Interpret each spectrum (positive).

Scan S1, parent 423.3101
55.0548 166 = C4H7+; 57.0704 335 = C4H9+; 67.0546 420 = C5H7+; 69.0703 385 = C5H9+; 71.0859 342 = C5H11+; 79.0545 153 = C6H7+
81.0701 933 = C6H9+; 83.0857 336 = C6H11+; 85.0650 190 = C5H9O+; 85.1013 152 = C6H13+; 93.0700 345 = C7H9+; 95.0492 331 = C6H7O+
95.0856 1000 = C7H11+; 97.0649 286 = C6H9O+; 97.1013 289 = C7H13+; 99.0805 178 = C6H11O+; 107.0856 363 = C8H11+; 109.0649 239 = C7H9O+
109.1013 696 = C8H13+; 111.0805 140 = C7H11O+; 119.0855 162 = C9H11+; 121.1012 455; 123.0805 142; 123.1169 305 = C9H15+
125.0598 198 = C7H9O2+; 125.0962 182; 127.0754 183 = C7H11O2+; 133.1013 227; 135.1169 298 = C10H15+; 137.1326 135 = C10H17+
141.0546 165 = C7H9O3+; 147.1170 180 = C11H15+; 149.1327 197 = C11H17+; 169.1224 147 = C10H17O2+; 183.1381 606 = C11H19O2+; 279.2316 717 = C18H31O2+
Best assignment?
C25H43O5+; most likely C25H42O5 as [M+H]+. No structure assigned. tR 334 s.

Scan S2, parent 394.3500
55.0548 59 = C4H7+; 57.0704 357 = C4H9+; 67.0546 92 = C5H7+; 69.0703 136 = C5H9+; 71.0859 385 = C5H11+; 81.0701 211 = C6H9+
83.0857 115 = C6H11+; 85.1013 209 = C6H13+; 89.0598 1000; 93.0700 110 = C7H9+; 95.0856 202 = C7H11+; 97.0649 48 = C6H9O+
97.1013 80 = C7H13+; 99.0805 86 = C6H11O+; 105.0701 73 = C8H9+; 107.0704 75 = C4H11O3+; 107.0856 107 = C8H11+; 109.1013 149 = C8H13+
111.0441 117 = C6H7O2+; 111.1169 48 = C8H15+; 119.0856 60 = C9H11+; 121.1012 120; 123.1169 65 = C9H15+; 133.0860 502
133.1008 88; 135.1169 88 = C10H15+; 145.1013 90 = C11H13+; 147.1167 83 = C11H15+; 151.0967 103; 157.1012 54
159.1169 128 = C12H15+; 161.1329 54 = C12H17+; 173.1325 60 = C13H17+; 177.1122 101; 195.1228 861 = C8H19O5+; 377.3244 63 = C21H45O5+ (loss of NH3)
Identity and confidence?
C21H48NO5+; most likely C21H44O5 as [M+NH4]+. No structure assigned. Likely class: Organooxygen compounds. tR 334 s.
Structure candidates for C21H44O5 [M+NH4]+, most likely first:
2-[2-[2-(2-tridecoxyethoxy)ethoxy]ethoxy]ethanol, CCCCCCCCCCCCCOCCOCCOCCOCCO: 0.30
2-[2-[2-[2-(11-methyldodecoxy)ethoxy]ethoxy]ethoxy]ethanol, CC(C)CCCCCCCCCCOCCOCCOCCOCCO: 0.05
not listed: 0.65

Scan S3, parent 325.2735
55.0548 192 = C4H7+; 57.0704 554 = C4H9+; 62.0605 330; 67.0546 504 = C5H7+; 69.0702 491 = C5H9+; 71.0859 448 = C5H11+
79.0544 187 = C6H7+; 81.0701 962 = C6H9+; 83.0857 464 = C6H11+; 85.1013 175 = C6H13+; 93.0700 294 = C7H9+; 95.0856 1000 = C7H11+
97.0648 255 = C6H9O+; 97.1012 295 = C7H13+; 107.0855 306 = C8H11+; 109.1013 548 = C8H13+; 111.1168 107 = C8H15+; 119.0855 113 = C9H11+
121.1012 467; 123.1168 316 = C9H15+; 131.0854 115 = C10H11+; 133.1011 229; 135.1168 327 = C10H15+; 137.1324 133 = C10H17+
141.1273 97 = C9H17O+; 145.1013 96 = C11H13+; 147.1168 114 = C11H15+; 149.1325 204 = C11H17+; 159.1166 101 = C12H15+; 167.1432 219 = C11H19O+
265.2527 151 = C18H33O+ (loss of C2H4O2); 271.2419 139 = C20H31+ (loss of 3 H2O); 279.2679 140 = C19H35O+ (loss of CH2O2); 289.2519 184 = C20H33O+ (loss of 2 H2O); 307.2627 976 = C20H35O2+ (loss of H2O); 325.2749 297 = C20H37O3+ (precursor)
Best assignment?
Composition C20H37O3+; not identified further. tR 334 s.

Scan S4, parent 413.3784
57.0704 337 = C4H9+; 67.0546 235 = C5H7+; 69.0702 484 = C5H9+; 71.0859 521 = C5H11+; 81.0701 750 = C6H9+; 83.0856 392 = C6H11+
85.1013 241 = C6H13+; 93.0700 274 = C7H9+; 95.0856 891 = C7H11+; 97.1012 423 = C7H13+; 99.0805 232 = C6H11O+; 105.0699 479 = C8H9+
107.0855 376 = C8H11+; 109.1012 619 = C8H13+; 111.1169 257 = C8H15+; 119.0856 243 = C9H11+; 121.1012 434; 123.1168 322 = C9H15+
125.0961 179; 131.0854 182 = C10H11+; 133.1012 383; 135.1168 350 = C10H15+; 137.1324 172 = C10H17+; 145.1011 298 = C11H13+
147.1169 335 = C11H15+; 149.1326 224 = C11H17+; 159.1170 759 = C12H15+; 161.1326 340 = C12H17+; 173.1325 361 = C13H17+; 177.1275 160 = C12H17O+
187.1481 188 = C14H19+; 201.1637 225 = C15H21+; 213.1638 260 = C16H21+; 255.2107 246 = C19H27+; 395.3675 1000 = C29H47+ (loss of H2O); 413.3774 666 = C29H49O+ (precursor)
Identity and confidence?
Composition C29H49O+; not identified further. Likely class: Steroids and steroid derivatives. tR 335 s.

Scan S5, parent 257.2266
55.0548 67 = C4H7+; 57.0704 78 = C4H9+; 67.0545 53 = C5H7+; 69.0702 68 = C5H9+; 71.0859 46 = C5H11+; 74.0966 60
81.0701 170 = C6H9+; 83.0857 48 = C6H11+; 93.0700 81 = C7H9+; 95.0856 194 = C7H11+; 97.1013 314 = C7H13+; 105.0700 157 = C8H9+
107.0856 130 = C8H11+; 109.1013 186 = C8H13+; 119.0856 203 = C9H11+; 121.1010 75; 123.1169 95 = C9H15+; 131.0856 98 = C10H11+
133.1012 182; 135.1168 80 = C10H15+; 145.1010 106 = C11H13+; 147.1169 284 = C11H15+; 149.1327 104 = C11H17+; 159.1170 86 = C12H15+ (loss of C7H14)
161.1326 391 = C12H17+ (loss of C7H12); 173.1329 71 = C13H17+ (loss of C6H12); 175.1483 1000 = C13H19+ (loss of C6H10); 176.1516 41; 187.1482 541 = C14H19+ (loss of C5H10); 201.1638 134 = C15H21+ (loss of C4H8)
257.2262 733 = C19H29+ (precursor)
What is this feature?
Composition C19H29+; not identified further. tR 336 s.

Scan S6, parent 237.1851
55.0548 55 = C4H7+; 57.0704 66 = C4H9+; 67.0546 69 = C5H7+; 69.0703 77 = C5H9+; 71.0495 26 = C4H7O+; 71.0859 297 = C5H11+
79.0544 30 = C6H7+; 81.0701 122 = C6H9+; 83.0494 41 = C5H7O+; 83.0856 70 = C6H11+; 85.0650 44 = C5H9O+; 93.0699 81 = C7H9+
95.0493 27 = C6H7O+; 95.0856 106 = C7H11+; 97.0649 46 = C6H9O+; 97.1013 45 = C7H13+; 99.0805 156 = C6H11O+; 107.0856 57 = C8H11+
109.0647 25 = C7H9O+; 109.1012 77 = C8H13+; 111.0806 32 = C7H11O+; 119.0856 24 = C9H11+; 121.1012 69; 123.1166 30 = C9H15+
127.1116 33 = C8H15O+; 133.1014 21; 135.1170 58 = C10H15+; 139.1118 53 = C9H15O+ (loss of C6H10O); 149.1324 30 = C11H17+ (loss of C4H8O2); 151.1122 28
153.1277 44 = C10H17O+ (loss of C5H8O); 167.1069 49 = C10H15O2+ (loss of C5H10); 181.1223 45 = C11H17O2+ (loss of C4H8); 209.1902 225 = C14H25O+ (loss of CO); 219.2106 55; 237.1850 1000 = C15H25O2+ (precursor)
What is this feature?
Composition C15H25O2+; not identified further. tR 337 s.

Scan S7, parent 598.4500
57.0704 380 = C4H9+; 69.0702 119 = C5H9+; 71.0859 399 = C5H11+; 73.0287 1000 = C3H5O2+; 81.0701 248 = C6H9+; 83.0857 104 = C6H11+
85.1013 263 = C6H13+; 89.0598 774 = C4H9O2+; 93.0699 156 = C7H9+; 95.0492 108 = C6H7O+; 95.0856 248 = C7H11+; 97.0649 99 = C6H9O+
97.1012 99 = C7H13+; 99.0442 182 = C5H7O2+; 107.0855 152 = C8H11+; 109.0650 125 = C7H9O+; 109.1012 193 = C8H13+; 111.0804 152 = C7H11O+
119.0855 128 = C9H11+; 121.1011 155; 123.0804 90; 125.0960 143; 133.0859 473; 133.1008 116
135.1168 114 = C10H15+; 137.0962 104 = C9H13O+; 149.0962 162; 151.1117 122; 153.0911 122; 163.1120 116 = C11H15O+
167.1067 120 = C10H15O2+; 177.1122 140 = C8H17O4+; 183.1017 151 = C10H15O3+; 293.1741 137 = C17H25O4+; 371.2275 101 = C16H35O9+; 447.3485 98
Which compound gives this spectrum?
C30H64NO10+; most likely C30H60O10 as [M+NH4]+. No structure assigned. tR 338 s.
Structure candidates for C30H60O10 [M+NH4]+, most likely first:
CCCCCCCCCCCCCC(=O)OCCOCCOCCOCCOCCOCCOCCOCCO: 0.47
not listed: 0.53

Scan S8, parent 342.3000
55.0547 135 = C4H7+; 57.0704 391 = C4H9+; 67.0546 186 = C5H7+; 69.0702 336 = C5H9+; 71.0494 92 = C4H7O+; 71.0859 373 = C5H11+
79.0544 76 = C6H7+; 81.0701 363 = C6H9+; 83.0857 378 = C6H11+; 85.1013 195 = C6H13+; 91.0541 80 = C7H7+; 93.0700 163 = C7H9+
95.0494 110 = C6H7O+; 95.0856 542 = C7H11+; 97.0649 95 = C6H9O+; 97.1012 371 = C7H13+; 107.0855 176 = C8H11+; 109.1012 327 = C8H13+
111.1169 164 = C8H15+; 119.0855 117 = C9H11+; 121.0647 83 = C8H9O+; 121.1011 187; 123.1168 175 = C9H15+; 133.1012 149
135.0807 177; 135.1168 141 = C10H15+; 147.1167 86 = C11H15+; 149.1324 80 = C11H17+; 184.0734 217; 197.1901 300 = C13H25O+
264.2684 127 = C18H34N+ (loss of C2H6O3); 271.2415 108 = C20H31+ (loss of H9NO3); 289.2521 174 = C20H33O+ (loss of 2 H2O + NH3); 300.2888 78 = C18H38NO2+ (loss of C2H2O); 307.2627 1000 = C20H35O2+ (loss of H2O + NH3); 325.2736 362 = C20H37O3+ (loss of NH3)
Which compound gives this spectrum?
Composition C20H40NO3+; not identified further. tR 339 s.

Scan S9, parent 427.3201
81.0700 24 = C6H9+; 95.0856 40 = C7H11+; 107.0855 21 = C8H11+; 109.1012 31 = C8H13+; 121.1012 40; 135.1167 40 = C10H15+
175.1115 20 = C12H15O+; 243.1743 56 = C17H23O+; 273.2209 99 = C19H29O+; 339.2681 30 = C24H35O+ (loss of C4H8O2); 340.2759 66 = C24H36O+•; 353.2836 19 = C25H37O+ (loss of C3H6O2)
381.3154 479 = C27H41O+ (loss of CH2O2); 382.3191 48; 409.3091 28 = C28H41O2+ (loss of H2O); 427.3207 1000 = C28H43O3+ (precursor)
Best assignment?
Composition C28H43O3+; not identified further. tR 340 s.

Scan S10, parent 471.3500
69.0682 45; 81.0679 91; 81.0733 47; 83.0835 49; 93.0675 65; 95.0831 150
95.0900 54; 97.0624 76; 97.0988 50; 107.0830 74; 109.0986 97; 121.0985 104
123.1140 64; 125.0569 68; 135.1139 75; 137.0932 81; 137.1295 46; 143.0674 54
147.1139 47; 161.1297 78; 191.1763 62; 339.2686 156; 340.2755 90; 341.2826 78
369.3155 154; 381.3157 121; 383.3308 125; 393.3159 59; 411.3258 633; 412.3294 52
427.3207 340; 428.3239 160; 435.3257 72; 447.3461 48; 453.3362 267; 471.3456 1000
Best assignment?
Unassigned. tR 342 s.

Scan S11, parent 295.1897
55.0547 215 = C4H7+; 57.0704 231 = C4H9+; 67.0545 213 = C5H7+; 69.0701 248 = C5H9+; 81.0701 481 = C6H9+; 83.0858 249 = C6H11+
93.0698 268 = C7H9+; 95.0856 472 = C7H11+; 97.1011 213 = C7H13+; 101.0598 301 = C5H9O2+; 105.0697 177 = C8H9+; 107.0855 320 = C8H11+
109.0648 223 = C7H9O+; 109.1012 494 = C8H13+; 111.0805 417 = C7H11O+; 119.0853 257 = C9H11+; 121.1011 269; 123.0806 180
125.0598 242 = C7H9O2+; 125.0961 609; 133.1013 373; 137.0961 197 = C9H13O+; 139.0753 381 = C8H11O2+; 139.1117 356 = C9H15O+
145.1007 180 = C11H13+; 149.0963 373; 151.1118 677; 153.0910 563; 165.0909 323 = C10H13O2+; 167.1067 985 = C10H15O2+
183.1017 696 = C10H15O3+; 195.1016 1000 = C11H15O3+; 209.1176 244 = C12H17O3+ (loss of C5H10O); 259.1689 201 = C17H23O2+ (loss of 2 H2O); 277.1795 453 = C17H25O3+ (loss of H2O); 295.1900 302 = C17H27O4+ (precursor)
Best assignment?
Composition C17H27O4+; not identified further. tR 343 s.

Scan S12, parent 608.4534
59.0496 168 = C3H7O+; 81.0701 282 = C6H9+; 93.0699 223 = C7H9+; 95.0856 329 = C7H11+; 99.0440 254 = C5H7O2+; 107.0855 218 = C8H11+
109.1012 275 = C8H13+; 111.0805 134 = C7H11O+; 119.0854 129 = C9H11+; 121.1012 214; 123.0804 120; 123.1167 122 = C9H15+
125.0961 221; 133.1011 249; 135.1167 138 = C10H15+; 137.0961 126 = C9H13O+; 139.0752 135 = C8H11O2+; 139.1117 121 = C9H15O+
145.1013 165 = C11H13+; 149.0961 264; 151.1118 324; 153.0910 354; 165.0911 326 = C10H13O2+; 167.1067 451 = C10H15O2+
183.1016 1000 = C10H15O3+; 183.1376 348 = C11H19O2+; 195.1015 702 = C11H15O3+; 209.1172 117 = C12H17O3+; 213.1120 227 = C11H17O4+; 259.1690 132 = C17H23O2+
277.1794 402 = C17H25O3+; 279.2314 799 = C18H31O2+; 293.1746 127 = C17H25O4+; 295.1898 545 = C17H27O4+; 297.2419 274 = C18H33O3+; 447.3464 129 = C28H47O4+
What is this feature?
C35H62NO7+; most likely C35H58O7 as [M+NH4]+. No structure assigned. tR 344 s.

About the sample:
Sample origin: Homo sapiens
MS platform: Q Exactive
This injection: method: C18 positive ESI, Q Exactive; clinical group: healthy; extract: ethanol-water (9:1); material: oral cavity
Title: Amerindians UrbanizationGradient
